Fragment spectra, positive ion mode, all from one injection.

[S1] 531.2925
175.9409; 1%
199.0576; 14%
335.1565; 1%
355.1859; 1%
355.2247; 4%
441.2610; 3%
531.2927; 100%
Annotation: C28H44NaO8+; most likely C28H44O8 as [M+Na]+. No structure assigned. Class: Prenol lipids. Confidence 0.99. Retention time: 4.5 min.
Assigned peaks: 199.0576 = C7H12NaO5+ | 355.2247 = C21H32NaO3+ loss of C7H12O5 | 441.2610 = C25H38NaO5+ loss of C3H6O3 | 531.2927 = C28H44NaO8+ (precursor)

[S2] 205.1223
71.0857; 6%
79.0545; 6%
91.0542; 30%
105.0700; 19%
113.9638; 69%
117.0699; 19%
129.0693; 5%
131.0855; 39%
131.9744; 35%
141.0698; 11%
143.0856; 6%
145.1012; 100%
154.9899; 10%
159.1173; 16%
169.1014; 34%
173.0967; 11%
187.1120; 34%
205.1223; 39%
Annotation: The ion is C13H17O2+. Confidence 0.94. Retention time: 4.5 min.
Assigned peaks: 71.0857 = C5H11+ loss of C8H6O2 | 79.0545 = C6H7+ loss of C7H10O2 | 91.0542 = C7H7+ loss of C6H10O2 | 105.0700 = C8H9+ loss of C5H8O2 | 117.0699 = C9H9+ loss of C4H8O2 | 129.0693 = C10H9+ loss of C3H8O2 | 131.0855 = C10H11+ loss of C3H6O2 | 141.0698 = C11H9+ loss of C2H8O2 | 143.0856 = C11H11+ loss of C2H6O2 | 145.1012 = C11H13+ loss of C2H4O2 | 159.1173 = C12H15+ loss of CH2O2 | 169.1014 = C13H13+ loss of 2 H2O | 173.0967 = C12H13O+ loss of CH4O | 187.1120 = C13H15O+ loss of H2O | 205.1223 = C13H17O2+ (precursor)

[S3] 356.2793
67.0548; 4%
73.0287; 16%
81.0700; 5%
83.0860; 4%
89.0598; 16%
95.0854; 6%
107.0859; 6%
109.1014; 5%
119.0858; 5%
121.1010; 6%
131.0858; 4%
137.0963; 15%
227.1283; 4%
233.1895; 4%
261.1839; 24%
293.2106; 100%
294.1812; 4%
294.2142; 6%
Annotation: C20H38NO4+; most likely C20H34O4 as [M+NH4]+. No structure assigned. Confidence 0.92. Retention time: 4.5 min.
Assigned peaks: 67.0548 = C5H7+ | 73.0287 = C3H5O2+ | 81.0700 = C6H9+ | 95.0854 = C7H11+ | 107.0859 = C8H11+ | 109.1014 = C8H13+ | 119.0858 = C9H11+ | 121.1010 = C9H13+ | 131.0858 = C10H11+ | 137.0963 = C9H13O+ | 227.1283 = C12H19O4+ loss of C8H19N | 261.1839 = C17H25O2+ loss of C3H13NO2 | 293.2106 = C18H29O3+ loss of C2H9NO

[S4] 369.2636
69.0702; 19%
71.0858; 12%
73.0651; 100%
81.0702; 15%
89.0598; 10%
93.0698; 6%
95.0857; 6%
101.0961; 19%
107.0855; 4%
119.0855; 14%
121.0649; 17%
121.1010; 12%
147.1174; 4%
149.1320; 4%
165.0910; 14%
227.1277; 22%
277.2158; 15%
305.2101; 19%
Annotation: The ion is C21H37O5+. Confidence 0.94. Retention time: 4.8 min.
Assigned peaks: 69.0702 = C5H9+ | 71.0858 = C5H11+ | 73.0651 = C4H9O+ | 81.0702 = C6H9+ | 93.0698 = C7H9+ | 95.0857 = C7H11+ | 101.0961 = C6H13O+ | 107.0855 = C8H11+ | 119.0855 = C9H11+ | 121.0649 = C8H9O+ | 121.1010 = C9H13+ | 147.1174 = C11H15+ | 149.1320 = C11H17+ | 165.0910 = C10H13O2+ | 227.1277 = C12H19O4+ loss of C9H18O | 277.2158 = C18H29O2+ loss of C3H8O3 | 305.2101 = C19H29O3+ loss of C2H8O2

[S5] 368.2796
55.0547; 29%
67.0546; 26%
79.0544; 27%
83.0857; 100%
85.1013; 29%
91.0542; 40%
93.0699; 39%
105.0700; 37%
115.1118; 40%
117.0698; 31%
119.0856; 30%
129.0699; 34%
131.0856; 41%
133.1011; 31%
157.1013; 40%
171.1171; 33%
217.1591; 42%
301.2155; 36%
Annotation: C21H38NO4+; most likely C21H34O4 as [M+NH4]+. No structure assigned. Confidence 0.82. Retention time: 4.6 min.
Assigned peaks: 55.0547 = C4H7+ | 67.0546 = C5H7+ | 79.0544 = C6H7+ | 83.0857 = C6H11+ | 85.1013 = C6H13+ | 91.0542 = C7H7+ | 93.0699 = C7H9+ | 105.0700 = C8H9+ | 115.1118 = C7H15O+ | 117.0698 = C9H9+ | 119.0856 = C9H11+ | 129.0699 = C10H9+ | 131.0856 = C10H11+ | 133.1011 = C10H13+ | 157.1013 = C12H13+ | 171.1171 = C13H15+ loss of C8H23NO4 | 301.2155 = C20H29O2+ loss of CH9NO2

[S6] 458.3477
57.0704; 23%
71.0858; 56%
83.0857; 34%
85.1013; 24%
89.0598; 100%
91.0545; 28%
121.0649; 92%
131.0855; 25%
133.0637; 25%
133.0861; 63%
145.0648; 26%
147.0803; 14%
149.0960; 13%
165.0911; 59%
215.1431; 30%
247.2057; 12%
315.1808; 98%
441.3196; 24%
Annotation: The ion is C25H48NO6+. Confidence 1.00. Retention time: 4.8 min.
Assigned peaks: 57.0704 = C4H9+ | 71.0858 = C5H11+ | 83.0857 = C6H11+ | 85.1013 = C6H13+ | 91.0545 = C7H7+ | 121.0649 = C8H9O+ | 131.0855 = C10H11+ | 145.0648 = C10H9O+ | 147.0803 = C10H11O+ | 149.0960 = C10H13O+ | 165.0911 = C10H13O2+ | 215.1431 = C15H19O+ | 247.2057 = C17H27O+ | 315.1808 = C16H27O6+ loss of C9H21N | 441.3196 = C25H45O6+ loss of NH3

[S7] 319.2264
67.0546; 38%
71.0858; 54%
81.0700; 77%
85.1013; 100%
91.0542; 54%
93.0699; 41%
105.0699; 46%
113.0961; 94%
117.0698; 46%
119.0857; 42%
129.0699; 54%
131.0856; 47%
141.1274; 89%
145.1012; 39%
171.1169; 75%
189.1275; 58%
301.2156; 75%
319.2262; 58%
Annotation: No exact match. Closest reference: FA 20:4;O ([M+H-H2O]+ 303.2319), shifted by +15.9949 (+O). That gives C20H31O3+. The link is tentative. Retention time: 4.6 min.
Assigned peaks: 67.0546 = C5H7+ | 71.0858 = C5H11+ | 81.0700 = C6H9+ | 91.0542 = C7H7+ | 93.0699 = C7H9+ | 105.0699 = C8H9+ | 117.0698 = C9H9+ | 119.0857 = C9H11+ | 129.0699 = C10H9+ loss of C10H22O3 | 131.0856 = C10H11+ loss of C10H20O3 | 145.1012 = C11H13+ loss of C9H18O3 | 171.1169 = C13H15+ loss of C7H16O3 | 189.1275 = C13H17O+ loss of C7H14O2 | 301.2156 = C20H29O2+ loss of H2O | 319.2262 = C20H31O3+ (precursor)

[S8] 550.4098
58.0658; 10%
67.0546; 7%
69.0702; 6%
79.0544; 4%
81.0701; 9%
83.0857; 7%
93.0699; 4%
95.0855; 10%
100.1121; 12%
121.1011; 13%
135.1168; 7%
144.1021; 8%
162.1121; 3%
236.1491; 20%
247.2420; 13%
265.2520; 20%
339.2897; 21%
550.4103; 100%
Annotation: Lipid: LDGTS 22:4 (C32H55NO6, [M+H]+). Retention time: 4.6 min.
Assigned peaks: 58.0658 = C3H8N+ | 67.0546 = C5H7+ | 69.0702 = C5H9+ | 79.0544 = C6H7+ | 81.0701 = C6H9+ | 83.0857 = C6H11+ | 93.0699 = C7H9+ | 95.0855 = C7H11+ | 100.1121 = C6H14N+ | 121.1011 = C9H13+ | 135.1168 = C10H15+ | 144.1021 = C7H14NO2+ | 162.1121 = C7H16NO3+ | 236.1491 = C10H22NO5+ | 247.2420 = C18H31+ | 265.2520 = C18H33O+ | 339.2897 = C21H39O3+ | 550.4103 = C32H56NO6+ (precursor)

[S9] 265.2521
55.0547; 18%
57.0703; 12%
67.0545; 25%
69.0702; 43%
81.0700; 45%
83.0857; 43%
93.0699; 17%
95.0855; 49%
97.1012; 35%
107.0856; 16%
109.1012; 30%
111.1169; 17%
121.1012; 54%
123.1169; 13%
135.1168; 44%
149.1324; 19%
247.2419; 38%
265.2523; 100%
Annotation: The ion is C18H33O+. Confidence 1.00. Retention time: 4.7 min.
Assigned peaks: 55.0547 = C4H7+ | 57.0703 = C4H9+ | 67.0545 = C5H7+ loss of C13H26O | 69.0702 = C5H9+ loss of C13H24O | 81.0700 = C6H9+ loss of C12H24O | 83.0857 = C6H11+ loss of C12H22O | 93.0699 = C7H9+ loss of C11H24O | 95.0855 = C7H11+ loss of C11H22O | 97.1012 = C7H13+ loss of C11H20O | 107.0856 = C8H11+ loss of C10H22O | 109.1012 = C8H13+ loss of C10H20O | 111.1169 = C8H15+ loss of C10H18O | 121.1012 = C9H13+ loss of C9H20O | 123.1169 = C9H15+ loss of C9H18O | 135.1168 = C10H15+ loss of C8H18O | 149.1324 = C11H17+ loss of C7H16O | 247.2419 = C18H31+ loss of H2O | 265.2523 = C18H33O+ (precursor)

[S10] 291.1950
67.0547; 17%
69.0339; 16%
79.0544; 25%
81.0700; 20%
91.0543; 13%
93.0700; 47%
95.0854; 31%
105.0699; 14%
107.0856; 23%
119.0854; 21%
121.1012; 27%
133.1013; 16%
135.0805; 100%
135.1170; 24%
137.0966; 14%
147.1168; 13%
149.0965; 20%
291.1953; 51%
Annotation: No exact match. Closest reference: FA 18:3;O ([M+H-H2O]+ 277.2162), shifted by +13.9793 (+O -H2). That gives C18H27O3+. Most simply CH2 oxidized to a carbonyl, position undetermined. The formula is firmer than the structure. Retention time: 4.8 min.
Assigned peaks: 67.0547 = C5H7+ | 69.0339 = C4H5O+ | 79.0544 = C6H7+ | 81.0700 = C6H9+ | 91.0543 = C7H7+ | 93.0700 = C7H9+ loss of C11H18O3 | 95.0854 = C7H11+ loss of C11H16O3 | 105.0699 = C8H9+ loss of C10H18O3 | 107.0856 = C8H11+ loss of C10H16O3 | 119.0854 = C9H11+ loss of C9H16O3 | 121.1012 = C9H13+ loss of C9H14O3 | 133.1013 = C10H13+ loss of C8H14O3 | 135.0805 = C9H11O+ loss of C9H16O2 | 135.1170 = C10H15+ loss of C8H12O3 | 137.0966 = C9H13O+ loss of C9H14O2 | 147.1168 = C11H15+ loss of C7H12O3 | 149.0965 = C10H13O+ loss of C8H14O2 | 291.1953 = C18H27O3+ (precursor)

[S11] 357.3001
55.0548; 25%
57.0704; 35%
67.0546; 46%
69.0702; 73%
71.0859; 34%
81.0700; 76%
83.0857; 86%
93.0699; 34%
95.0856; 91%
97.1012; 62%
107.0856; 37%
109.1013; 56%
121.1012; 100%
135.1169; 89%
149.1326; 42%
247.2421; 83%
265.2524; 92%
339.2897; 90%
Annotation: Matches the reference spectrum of MG 18:1: C21H40O4, ion [M+H]+. Double-bond position and branching are not determined. Retention time: 4.7 min.
Assigned peaks: 55.0548 = C4H7+ | 57.0704 = C4H9+ | 67.0546 = C5H7+ | 69.0702 = C5H9+ | 71.0859 = C5H11+ | 81.0700 = C6H9+ | 83.0857 = C6H11+ | 93.0699 = C7H9+ | 95.0856 = C7H11+ | 97.1012 = C7H13+ | 107.0856 = C8H11+ | 109.1013 = C8H13+ | 121.1012 = C9H13+ | 135.1169 = C10H15+ | 149.1326 = C11H17+ | 247.2421 = C18H31+ loss of C3H10O4 | 265.2524 = C18H33O+ loss of C3H8O3 | 339.2897 = C21H39O3+ loss of H2O

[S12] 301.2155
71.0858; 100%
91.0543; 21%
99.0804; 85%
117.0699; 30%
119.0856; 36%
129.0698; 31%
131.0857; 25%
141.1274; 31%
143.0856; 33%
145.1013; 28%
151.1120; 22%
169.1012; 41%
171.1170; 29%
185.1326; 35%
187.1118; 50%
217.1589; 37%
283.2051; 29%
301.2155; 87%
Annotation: The ion is C20H29O2+. Confidence 0.99. May be an in-source fragment of S7. Retention time: 4.5 min.
Assigned peaks: 71.0858 = C5H11+ | 91.0543 = C7H7+ | 99.0804 = C6H11O+ | 117.0699 = C9H9+ loss of C11H20O2 | 119.0856 = C9H11+ loss of C11H18O2 | 129.0698 = C10H9+ loss of C10H20O2 | 131.0857 = C10H11+ loss of C10H18O2 | 141.1274 = C9H17O+ loss of C11H12O | 143.0856 = C11H11+ loss of C9H18O2 | 145.1013 = C11H13+ loss of C9H16O2 | 151.1120 = C10H15O+ loss of C10H14O | 169.1012 = C13H13+ loss of C7H16O2 | 171.1170 = C13H15+ loss of C7H14O2 | 185.1326 = C14H17+ loss of C6H12O2 | 187.1118 = C13H15O+ loss of C7H14O | 217.1589 = C15H21O+ loss of C5H8O | 283.2051 = C20H27O+ loss of H2O | 301.2155 = C20H29O2+ (precursor)

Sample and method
Source given for the study: environmental samples
Mass spectrometer: Q Exactive
Preparation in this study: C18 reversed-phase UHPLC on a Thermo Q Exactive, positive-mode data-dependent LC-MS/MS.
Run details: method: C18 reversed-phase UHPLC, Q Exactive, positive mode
Study: EMP 500 Metabolomics
Tags: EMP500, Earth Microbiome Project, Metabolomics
